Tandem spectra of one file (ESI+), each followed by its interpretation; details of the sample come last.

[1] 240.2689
mz[55.054]=10.3 = C4H7+ (C12H27N lost)
mz[57.070]=11.2 = C4H9+ (C12H25N lost)
mz[58.065]=100.0 = C3H8N+ (C13H26 lost)
mz[67.054]=9.7 = C5H7+ (C11H27N lost)
mz[91.054]=6.8
mz[107.086]=10.4
mz[139.112]=6.0
mz[152.108]=18.4
mz[167.107]=10.4
mz[240.269]=27.3 = C16H34N+ (precursor)
Annotation: The ion is C16H34N+. (p = 0.96). Eluted at 586 s.
Structure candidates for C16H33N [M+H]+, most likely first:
- 2-butyl-5-heptyl-1-methylpyrrolidine, CCCCCCCC1CCC(CCCC)N1C (0.07)
- 1,2-dimethyl-6-nonylpiperidine, CCCCCCCCCC1CCCC(C)N1C (0.04)
- CCCCCCC1CCC(CCCCC)N1C (in silico) (0.03)
- something else (0.86)

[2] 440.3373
mz[115.075]=8.7 = C6H11O2+
mz[159.117]=9.1 = C12H15+
mz[199.148]=9.7 = C15H19+
mz[209.133]=8.5 = C16H17+
mz[213.164]=14.6 = C16H21+
mz[227.143]=13.4
mz[319.243]=14.1
mz[337.253]=18.6 = C24H33O+ (CH13NO4 lost)
mz[369.279]=100.0 = C25H37O2+ (H9NO3 lost)
mz[387.290]=23.3 = C25H39O3+ (2 H2O + NH3 lost)
Annotation: [M+NH4]+ of C25H42O5. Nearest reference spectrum Cholic Acid, Methyl Ester, COC(=O)CCC(C)C1CCC2C3C(O)CC4CC(O)CCC4(C)C3CC(O)C12C; the fit is partial, so an isomer is as likely. Eluted at 574 s.

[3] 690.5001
mz[85.101]=13.4 = C6H13+
mz[87.044]=10.7 = C4H7O2+
mz[89.060]=100.0 = C4H9O2+
mz[95.085]=5.7 = C7H11+
mz[117.091]=8.1 = C6H13O2+
mz[133.086]=60.4 = C6H13O3+
mz[177.113]=15.0 = C8H17O4+
mz[215.202]=5.4
mz[259.226]=4.4 = C15H31O3+
mz[549.490]=26.6
Annotation: Likely formula C33H68O13 ([M+NH4]+, ion C33H72NO13+). (p = 0.94). Eluted at 588 s.
Structure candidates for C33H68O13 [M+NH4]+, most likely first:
- CCCCCCCCCOCCOCCOCCOCCOCCOCCOCCOCCOCCOCCOCCOCCO (0.53)
- something else (0.47)

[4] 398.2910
mz[81.070]=4.3 = C6H9+
mz[91.054]=4.8 = C7H7+
mz[96.044]=31.8 = C5H6NO+
mz[98.060]=5.5 = C5H8NO+
mz[99.044]=5.1 = C5H7O2+
mz[109.028]=6.7 = C6H5O2+
mz[126.055]=29.6 = C6H8NO2+
mz[144.066]=100.0 = C6H10NO3+
mz[228.176]=7.6
mz[350.271]=7.8
Annotation: The ion is C22H40NO5+. (p = 0.99). Eluted at 576 s.
Structure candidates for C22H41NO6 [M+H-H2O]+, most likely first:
- CCCCCCCCCCCCCC=CC(=O)NC(C=O)C(O)C(O)C(O)CO (0.11)
- something else (0.89)

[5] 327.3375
mz[72.080]=100.0 = C4H10N+
mz[81.069]=10.0 = C6H9+
mz[95.085]=11.9 = C7H11+
mz[109.101]=7.4 = C8H13+
mz[119.085]=17.6 = C9H11+
mz[133.101]=33.5 = C10H13+ (C10H30N2O lost)
mz[157.101]=8.9
mz[171.117]=14.1
mz[310.311]=34.4 = C20H40NO+ (NH3 lost)
mz[327.337]=12.6 = C20H43N2O+ (precursor)
Annotation: Likely formula C20H42N2O ([M+H]+, ion C20H43N2O+). (p = 0.99). Eluted at 572 s.
Structure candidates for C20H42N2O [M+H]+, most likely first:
- palmitoylputrescine, CCCCCCCCCCCCCCCC(=O)NCCCCN (0.13)
- something else (0.87)

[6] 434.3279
mz[76.039]=100.0 = C2H6NO2+
mz[81.070]=20.9 = C6H9+
mz[85.065]=22.4 = C5H9O+
mz[95.085]=19.2 = C7H11+
mz[135.117]=25.5 = C10H15+
mz[144.065]=23.8
mz[149.132]=21.2 = C11H17+
mz[323.274]=66.3 = C24H35+ (C2H9NO4 lost)
mz[341.284]=49.2 = C24H37O+ (C2H7NO3 lost)
mz[416.316]=46.6 = C26H42NO3+ (H2O lost)
Annotation: [M+H]+, C26H43NO4, CC(CCC(=O)NCC(=O)O)C1CCC2C3CCC4CC(O)CCC4(C)C3CCC12C, Glycolithocholic acid [level 2]. Eluted at 577 s.

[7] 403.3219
mz[95.085]=43.6 = C7H11+
mz[113.096]=100.0 = C7H13O+
mz[145.101]=37.0 = C11H13+
mz[159.117]=43.8 = C12H15+
mz[187.148]=44.8 = C14H19+
mz[201.164]=34.8 = C15H21+
mz[213.164]=59.2 = C16H21+ (C10H22O3 lost)
mz[295.243]=40.5
mz[349.290]=60.7 = C26H37+ (3 H2O lost)
mz[367.301]=74.7 = C26H39O+ (2 H2O lost)
Annotation: The ion is C26H43O3+. (p = 1.00). Eluted at 584 s.

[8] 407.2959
mz[81.070]=30.6 = C6H9+
mz[95.086]=39.8 = C7H11+
mz[105.070]=40.3 = C8H9+
mz[107.085]=40.1 = C8H11+
mz[109.101]=30.3 = C8H13+
mz[145.101]=68.2 = C11H13+
mz[159.117]=73.9 = C12H15+
mz[185.132]=30.5 = C14H17+
mz[199.149]=52.5 = C15H19+
mz[407.296]=100.0 = C28H39O2+ (precursor)
Annotation: Ion C28H39O2+; neutral C28H38O2, RDBE 10; structure open. Eluted at 570 s.

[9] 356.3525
mz[69.069]=12.7 = C5H9+
mz[70.065]=14.4
mz[81.070]=9.6 = C6H9+
mz[83.085]=7.7 = C6H11+
mz[88.075]=33.8
mz[95.085]=8.3 = C7H11+
mz[106.086]=22.2
mz[145.101]=7.5
mz[338.342]=6.8 = C22H44NO+ (H2O lost)
mz[356.352]=100.0 = C22H46NO2+ (precursor)
Annotation: Ion formula probably C22H46NO2+. (p = 0.77). Eluted at 582 s.

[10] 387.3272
mz[81.070]=81.4 = C6H9+
mz[95.086]=100.0 = C7H11+
mz[107.086]=84.0 = C8H11+
mz[109.101]=71.2 = C8H13+
mz[133.101]=71.4 = C10H13+
mz[135.117]=65.6 = C10H15+
mz[145.101]=69.4 = C11H13+
mz[147.117]=86.5 = C11H15+
mz[159.117]=80.3 = C12H15+
mz[161.133]=67.1 = C12H17+
Annotation: The ion is C26H43O2+. (p = 0.99). Eluted at 569 s.

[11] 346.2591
mz[69.070]=8.5 = C5H9+
mz[74.060]=77.5 = C3H8NO+
mz[83.086]=4.8 = C6H11+
mz[97.101]=4.7 = C7H13+
mz[102.055]=71.8 = C4H8NO2+
mz[120.066]=100.0 = C4H10NO3+
mz[121.101]=4.6 = C9H13+
mz[144.066]=3.7
mz[246.151]=4.0
mz[286.146]=3.3
Annotation: Likely formula C18H35NO5 ([M+H]+, ion C18H36NO5+). (p = 0.91). Eluted at 572 s.

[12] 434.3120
mz[84.044]=31.3 = C4H6NO+
mz[96.044]=27.1 = C5H6NO+
mz[109.028]=4.8 = C6H5O2+
mz[126.055]=32.2 = C6H8NO2+
mz[144.066]=100.0 = C6H10NO3+
mz[320.259]=7.5 = C20H34NO2+ (C2H10O5 lost)
mz[338.269]=6.2 = C20H36NO3+ (C2H8O4 lost)
mz[350.269]=16.1 = C21H36NO3+ (CH8O4 lost)
mz[398.291]=4.9 = C22H40NO5+ (2 H2O lost)
mz[416.301]=4.8 = C22H42NO6+ (H2O lost)
Annotation: Likely formula C22H43NO7 ([M+H]+, ion C22H44NO7+). (p = 0.99). Eluted at 579 s.
Structure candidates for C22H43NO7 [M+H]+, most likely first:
- CCCCCCCCCCCCCC(O)CC(=O)NC1C(O)OC(CO)C(O)C1O (in silico) (0.08)
- CCCCCCCCCCCCCC(O)CC(=O)NC(C=O)C(O)C(O)C(O)CO (in silico) (0.07)
- something else (0.85)

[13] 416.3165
mz[76.039]=100.0 = C2H6NO2+
mz[81.070]=25.7 = C6H9+
mz[85.065]=19.8 = C5H9O+
mz[95.086]=22.7 = C7H11+
mz[107.086]=18.5 = C8H11+
mz[109.101]=23.8 = C8H13+
mz[135.117]=18.7 = C10H15+
mz[144.066]=28.6 = C6H10NO3+
mz[325.281]=41.2
mz[343.292]=32.2
Annotation: The ion is C26H42NO3+. Class: Steroids and steroid derivatives. (p = 1.00). Eluted at 578 s.
Structure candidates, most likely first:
- Glycolithocholic acid, CC(CCC(=O)NCC(=O)O)C1CCC2C3CCC4CC(O)CCC4(C)C3CCC12C as [M+H-H2O]+ (0.17)
- CC(CCC(C#N)C(=O)O)C1(O)CCC2C3CCC4CCCCC4(C)C3CCC21C as [M+H]+ (0.03)
- something else (0.80)

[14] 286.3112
mz[57.070]=12.3 = C4H9+
mz[58.065]=100.0 = C3H8N+
mz[62.060]=12.1 = C2H8NO+
mz[69.070]=3.0
mz[71.085]=7.1 = C5H11+
mz[81.070]=3.5
mz[86.096]=91.7 = C5H12N+
mz[95.085]=3.8
mz[132.102]=27.2
mz[286.311]=27.5 = C18H40NO+ (precursor)
Annotation: Ion formula probably C18H40NO+. (p = 0.86). Eluted at 587 s.

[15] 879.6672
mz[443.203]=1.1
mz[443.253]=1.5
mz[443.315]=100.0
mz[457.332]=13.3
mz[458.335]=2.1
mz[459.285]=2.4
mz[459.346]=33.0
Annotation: No confident match or formula. Eluted at 584 s.

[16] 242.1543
mz[55.054]=13.8 = C4H7+ (C12H13NO lost)
mz[79.054]=7.1 = C6H7+ (C10H13NO lost)
mz[118.065]=67.6 = C8H8N+ (C8H12O lost)
mz[130.065]=42.0 = C9H8N+ (C7H12O lost)
mz[144.081]=100.0 = C10H10N+ (C6H10O lost)
mz[158.060]=12.4 = C10H8NO+ (C6H12 lost)
mz[168.081]=7.7 = C12H10N+ (C4H10O lost)
mz[172.076]=62.1 = C11H10NO+ (C5H10 lost)
mz[181.089]=6.6
mz[242.154]=27.1 = C16H20NO+ (precursor)
Annotation: The ion is C16H20NO+. (p = 1.00). Eluted at 593 s.

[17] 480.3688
mz[109.101]=15.3 = C8H13+
mz[159.117]=9.0 = C12H15+
mz[213.164]=14.6 = C16H21+
mz[215.180]=13.7 = C16H23+
mz[227.180]=9.2 = C17H23+
mz[253.195]=23.9 = C19H25+
mz[255.211]=38.6 = C19H27+
mz[281.227]=10.9
mz[409.311]=100.0 = C28H41O2+ (H9NO3 lost)
mz[427.321]=32.1 = C28H43O3+ (2 H2O + NH3 lost)
Annotation: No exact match. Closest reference: trihydroxycholestanoic acid, CC(CCCC(C)C1CCC2C3C(O)CC4CC(O)CCC4(C)C3CC(O)C12C)C(=O)O ([M+NH4]+ 468.3684), shifted by +12.0000 (+C). Likely C28H46O5, observed as [M+NH4]+. The formula is firmer than the structure. Eluted at 583 s.

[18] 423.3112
mz[81.070]=27.6 = C6H9+
mz[95.085]=30.3 = C7H11+
mz[107.085]=29.9 = C8H11+
mz[135.117]=26.9 = C10H15+
mz[147.117]=25.9 = C11H15+
mz[188.071]=47.1
mz[201.139]=27.3
mz[236.238]=86.1
mz[357.280]=33.8 = C24H37O2+ (CH6O3 lost)
mz[369.281]=100.0 = C25H37O2+ (3 H2O lost)
Annotation: Likely formula C25H42O5 ([M+H]+, ion C25H43O5+). Class: Steroids and steroid derivatives. (p = 0.98). Eluted at 589 s.

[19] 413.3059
mz[95.086]=46.3 = C7H11+
mz[107.086]=28.4 = C8H11+
mz[145.101]=53.0 = C11H13+
mz[147.117]=26.9 = C11H15+
mz[159.117]=44.7 = C12H15+
mz[173.133]=24.6 = C13H17+
mz[199.148]=28.0 = C15H19+
mz[213.164]=38.4 = C16H21+
mz[227.180]=34.7 = C17H23+ (C10H18O3 lost)
mz[395.295]=100.0 = C27H39O2+ (H2O lost)
Annotation: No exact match. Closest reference: a known compound, CC(CCCC(CO)C(=O)O)C1CCC2C3C(O)CC4CC(O)CCC4(C)C3CC(O)C12C ([M+H-2H2O]+ 431.3156), shifted by -18.0106 (-H2O). That gives C27H41O3+. The formula is firmer than the structure. Eluted at 579 s.

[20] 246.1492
mz[70.065]=11.7 = C4H8N+ (C11H12O2 lost)
mz[118.065]=12.7 = C8H8N+ (C7H12O2 lost)
mz[120.080]=7.8 = C8H10N+ (C7H10O2 lost)
mz[121.084]=7.3
mz[128.107]=7.5 = C7H14NO+ (C8H6O lost)
mz[144.044]=10.0 = C9H6NO+ (C6H14O lost)
mz[158.096]=8.4 = C11H12N+ (C4H8O2 lost)
mz[186.091]=16.6 = C12H12NO+ (C3H8O lost)
mz[228.138]=86.7 = C15H18NO+ (H2O lost)
mz[246.149]=100.0 = C15H20NO2+ (precursor)
Annotation: Likely formula C15H19NO2 ([M+H]+, ion C15H20NO2+). (p = 0.97). Eluted at 596 s.

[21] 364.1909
mz[107.049]=100.0 = C7H7O+
mz[149.096]=4.5 = C10H13O+
mz[171.080]=7.0 = C12H11O+ (C11H15NO2 lost)
mz[185.097]=6.3 = C13H13O+ (C10H13NO2 lost)
mz[199.112]=6.2 = C14H15O+ (C9H11NO2 lost)
mz[227.144]=14.2 = C16H19O+ (C7H7NO2 lost)
mz[240.139]=6.2 = C16H18NO+ (C7H8O2 lost)
mz[256.134]=15.7 = C16H18NO2+ (C7H8O lost)
mz[258.150]=9.6 = C16H20NO2+ (C7H6O lost)
mz[364.192]=16.4 = C23H26NO3+ (precursor)
Annotation: Likely formula C23H25NO3 ([M+H]+, ion C23H26NO3+). (p = 0.83). Eluted at 588 s.

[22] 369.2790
mz[81.070]=59.0 = C6H9+
mz[95.085]=63.8 = C7H11+
mz[105.070]=56.2 = C8H9+
mz[107.085]=57.3 = C8H11+
mz[115.075]=58.7 = C6H11O2+
mz[145.101]=66.3 = C11H13+
mz[159.117]=73.2 = C12H15+
mz[199.148]=57.2 = C15H19+ (C10H18O2 lost)
mz[213.164]=70.7 = C16H21+ (C9H16O2 lost)
mz[369.279]=100.0 = C25H37O2+ (precursor)
Annotation: The ion is C25H37O2+. (p = 1.00). Eluted at 573 s.

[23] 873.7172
mz[253.195]=4.5 = C19H25+
mz[255.211]=5.0 = C19H27+
mz[365.320]=100.0 = C27H41+
mz[366.324]=93.1
mz[367.300]=11.7 = C26H39O+
mz[383.331]=57.3 = C27H43O+
mz[384.335]=52.3
mz[385.310]=11.8 = C26H41O2+
mz[401.341]=5.4 = C27H45O2+
mz[402.346]=4.9
Annotation: The ion is C54H97O8+. (p = 0.98). Eluted at 585 s.

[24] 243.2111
mz[81.070]=100.0 = C6H9+ (C12H18 lost)
mz[93.070]=59.2 = C7H9+ (C11H18 lost)
mz[95.085]=98.1 = C7H11+ (C11H16 lost)
mz[105.070]=54.3 = C8H9+ (C10H18 lost)
mz[107.085]=60.2 = C8H11+ (C10H16 lost)
mz[109.101]=44.6 = C8H13+ (C10H14 lost)
mz[135.117]=54.0 = C10H15+ (C8H12 lost)
mz[147.117]=61.7 = C11H15+ (C7H12 lost)
mz[149.132]=42.8 = C11H17+ (C7H10 lost)
mz[243.211]=64.2 = C18H27+ (precursor)
Annotation: The ion is C18H27+. (p = 1.00). Eluted at 566 s.

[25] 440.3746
mz[81.070]=8.6 = C6H9+
mz[95.085]=9.1 = C7H11+
mz[213.164]=10.2 = C16H21+
mz[227.180]=9.9 = C17H23+
mz[241.195]=13.6 = C18H25+ (C8H25NO4 lost)
mz[253.195]=26.5
mz[255.211]=9.3
mz[351.304]=22.7 = C26H39+ (H11NO4 lost)
mz[369.315]=100.0 = C26H41O+ (H9NO3 lost)
mz[387.326]=24.6 = C26H43O2+ (2 H2O + NH3 lost)
Annotation: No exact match. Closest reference: trihydroxycholestanoic acid, CC(CCCC(C)C1CCC2C3C(O)CC4CC(O)CCC4(C)C3CC(O)C12C)C(=O)O ([M+NH4]+ 468.3684), shifted by -27.9949 (-CO). So [M+NH4]+ of C26H46O4. Treat the relationship as a lead only. Eluted at 568 s.

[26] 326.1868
mz[81.033]=7.3 = C5H5O+
mz[82.065]=43.2 = C5H8N+
mz[100.075]=35.0 = C5H10NO+
mz[143.060]=21.1 = C9H7N2+ (C10H17NO2 lost)
mz[224.118]=31.2 = C14H14N3+ (C5H10O2 lost)
mz[224.141]=5.8
mz[226.133]=15.3 = C14H16N3+ (C5H8O2 lost)
mz[252.113]=100.0 = C15H14N3O+ (C4H10O lost)
mz[254.128]=7.6 = C15H16N3O+ (C4H8O lost)
mz[326.186]=15.2 = C19H24N3O2+ (precursor)
Annotation: Likely formula C19H23N3O2 ([M+H]+, ion C19H24N3O2+). (p = 0.74). Eluted at 590 s.

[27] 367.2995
mz[81.070]=48.1 = C6H9+
mz[95.085]=66.6 = C7H11+
mz[107.085]=47.5 = C8H11+
mz[113.096]=67.4 = C7H13O+
mz[133.101]=43.1 = C10H13+
mz[145.101]=100.0 = C11H13+
mz[147.117]=49.5 = C11H15+
mz[159.117]=66.4 = C12H15+
mz[213.164]=43.8 = C16H21+ (C10H18O lost)
mz[367.300]=82.1 = C26H39O+ (precursor)
Annotation: Level 4: C26H39O+. Eluted at 580 s.

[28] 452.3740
mz[67.054]=9.5 = C5H7+
mz[89.059]=9.0
mz[109.101]=100.0 = C8H13+
mz[127.111]=8.2 = C8H15O+
mz[197.190]=9.9 = C13H25O+
mz[239.149]=6.5
mz[253.195]=10.8
mz[271.206]=12.5
mz[363.304]=17.8 = C27H39+ (H11NO4 lost)
mz[381.316]=19.9 = C27H41O+ (H9NO3 lost)
Annotation: Likely formula C27H46O4 ([M+NH4]+, ion C27H50NO4+). (p = 0.96). Eluted at 584 s.

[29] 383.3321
mz[69.070]=47.2 = C5H9+
mz[81.070]=58.0 = C6H9+
mz[95.085]=73.1 = C7H11+
mz[107.085]=41.0 = C8H11+
mz[109.101]=70.8 = C8H13+
mz[145.101]=44.9 = C11H13+
mz[159.117]=44.2 = C12H15+
mz[213.164]=38.4 = C16H21+ (C11H22O lost)
mz[227.179]=41.0 = C17H23+ (C10H20O lost)
mz[365.321]=100.0 = C27H41+ (H2O lost)
Annotation: The ion is C27H43O+. (p = 1.00) Possibly an in-source product of scan 23. Eluted at 587 s.

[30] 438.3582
mz[95.085]=11.5 = C7H11+
mz[113.096]=24.5 = C7H13O+
mz[145.101]=21.3 = C11H13+
mz[159.116]=13.6 = C12H15+
mz[213.164]=14.7 = C16H21+
mz[227.179]=13.6 = C17H23+
mz[241.195]=9.6
mz[349.289]=10.8 = C26H37+ (H11NO4 lost)
mz[367.300]=100.0 = C26H39O+ (H9NO3 lost)
mz[385.311]=25.8 = C26H41O2+ (2 H2O + NH3 lost)
Annotation: The ion is C26H48NO4+. (p = 1.00). Eluted at 580 s.

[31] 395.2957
mz[81.070]=41.3 = C6H9+
mz[93.070]=42.9 = C7H9+
mz[95.085]=75.1 = C7H11+
mz[107.085]=48.7 = C8H11+
mz[145.101]=76.6 = C11H13+
mz[147.117]=42.3 = C11H15+
mz[159.117]=69.1 = C12H15+
mz[213.164]=60.7 = C16H21+ (C11H18O2 lost)
mz[227.180]=41.7 = C17H23+ (C10H16O2 lost)
mz[395.295]=100.0 = C27H39O2+ (precursor)
Annotation: The ion is C27H39O2+. May be an in-source fragment. (p = 0.99). Eluted at 578 s.

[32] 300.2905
mz[57.070]=40.0 = C4H9+
mz[58.065]=100.0 = C3H8N+
mz[69.070]=10.2 = C5H9+
mz[71.085]=11.6 = C5H11+
mz[83.085]=4.9 = C6H11+
mz[97.101]=6.1 = C7H13+
mz[104.070]=92.5 = C4H10NO2+ (C14H28 lost)
mz[130.065]=6.6
mz[240.269]=41.3 = C16H34N+ (C2H4O2 lost)
mz[300.290]=66.0 = C18H38NO2+ (precursor)
Annotation: The ion is C18H38NO2+. (p = 1.00). Eluted at 571 s.
Structure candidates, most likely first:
- laurcetium, CCCCCCCCCCCC[N+](C)(C)CC(=O)OCC as [M]+ (0.06)
- carboxymethyl-dimethyl-tetradecylazanium, CCCCCCCCCCCCCC[N+](C)(C)CC(=O)O as [M+H]+ (0.04)
- something else (0.90)

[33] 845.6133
mz[311.258]=48.3 = C19H35O3+
mz[312.262]=33.4
mz[319.242]=7.9 = C24H31+
mz[337.252]=11.5 = C24H33O+
mz[369.279]=100.0 = C25H37O2+
mz[387.290]=43.5 = C25H39O3+
mz[415.180]=6.6
mz[417.195]=9.6
mz[433.191]=16.0
mz[435.204]=10.6
Annotation: The ion is C50H85O10+. (p = 1.00). Eluted at 574 s.
Structure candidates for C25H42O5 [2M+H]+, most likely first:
- Cholic Acid, Methyl Ester, COC(=O)CCC(C)C1CCC2C3C(O)CC4CC(O)CCC4(C)C3CC(O)C12C (0.30)
- something else (0.70)

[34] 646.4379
mz[84.081]=8.7
mz[87.044]=21.5 = C4H7O2+
mz[89.060]=76.0 = C4H9O2+
mz[103.039]=100.0 = C4H7O3+
mz[103.075]=6.7 = C5H11O2+
mz[117.091]=7.7 = C6H13O2+
mz[133.086]=32.6 = C6H13O3+
mz[147.066]=9.1 = C6H11O4+
mz[177.112]=9.9 = C8H17O4+
mz[201.185]=8.9 = C12H25O2+
Annotation: Likely formula C30H60O13 ([M+NH4]+, ion C30H64NO13+). Class: Carboxylic acids and derivatives. (p = 0.97). Eluted at 564 s.
Structure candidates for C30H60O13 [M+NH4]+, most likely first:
- CCCCCCCCOCCOCCOCCOCCOCCOCCOCCOCCOCCOCCOCC(=O)O (0.23)
- CCCCOCCOCCOCCOCCOCCOCCOCCOCCOCCOCCOCC(=O)OC(C)(C)C (0.22)
- something else (0.55)

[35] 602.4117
mz[87.044]=15.9 = C4H7O2+
mz[89.060]=65.7 = C4H9O2+
mz[103.039]=100.0 = C4H7O3+
mz[103.075]=8.6 = C5H11O2+
mz[117.091]=5.8 = C6H13O2+
mz[133.086]=20.8 = C6H13O3+
mz[147.065]=6.3 = C6H11O4+
mz[177.113]=8.3 = C8H17O4+
mz[400.136]=5.3
mz[401.140]=6.9
Annotation: Likely formula C28H56O12 ([M+NH4]+, ion C28H60NO12+). (p = 0.99). Eluted at 564 s.
Structure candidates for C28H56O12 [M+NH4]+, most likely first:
- CCCCCCCCOCCOCCOCCOCCOCCOCCOCCOCCOCCOCC(=O)O (0.43)
- CCCCOCCOCCOCCOCCOCCOCCOCCOCCOCCOCC(=O)OC(C)(C)C (0.08)
- something else (0.49)

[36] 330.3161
mz[69.070]=1.4
mz[83.085]=1.1
mz[84.081]=1.5
mz[91.054]=100.0 = C7H7+
mz[139.039]=9.7
mz[140.042]=5.3
mz[209.117]=1.5
mz[210.121]=1.9
mz[238.253]=27.6 = C16H32N+ (C7H8 lost)
mz[330.316]=30.2 = C23H40N+ (precursor)
Annotation: The ion is C23H40N+. (p = 1.00). Eluted at 570 s.

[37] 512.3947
mz[89.059]=70.2
mz[133.086]=47.9
mz[159.116]=8.9 = C12H15+
mz[253.195]=17.3 = C19H25+
mz[255.211]=17.2 = C19H27+
mz[283.175]=12.2
mz[327.201]=27.2
mz[423.326]=11.5 = C29H43O2+ (H11NO4 lost)
mz[441.336]=100.0 = C29H45O3+ (H9NO3 lost)
mz[459.348]=26.7 = C29H47O4+ (2 H2O + NH3 lost)
Annotation: Likely formula C29H50O6 ([M+NH4]+, ion C29H54NO6+). (p = 0.92). Eluted at 566 s.

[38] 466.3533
mz[95.086]=7.3 = C7H11+
mz[145.101]=10.0 = C11H13+
mz[159.117]=11.1 = C12H15+
mz[213.164]=13.8 = C16H21+
mz[227.180]=9.8 = C17H23+
mz[241.196]=7.2 = C18H25+
mz[253.196]=6.7 = C19H25+
mz[255.211]=8.4 = C19H27+
mz[395.295]=100.0 = C27H39O2+ (H9NO3 lost)
mz[413.306]=31.1 = C27H41O3+ (2 H2O + NH3 lost)
Annotation: The ion is C27H48NO5+. (p = 1.00). Eluted at 578 s.

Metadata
Sample origin: Burkholderia
Mass spectrometer: Orbitrap ID-X
Study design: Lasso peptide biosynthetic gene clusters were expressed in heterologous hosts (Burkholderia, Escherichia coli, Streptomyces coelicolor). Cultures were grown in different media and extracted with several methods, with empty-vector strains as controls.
Medium: 2S4G
Extract: butanol
Method: Orbitrap ID-X LC-MS/MS
Study: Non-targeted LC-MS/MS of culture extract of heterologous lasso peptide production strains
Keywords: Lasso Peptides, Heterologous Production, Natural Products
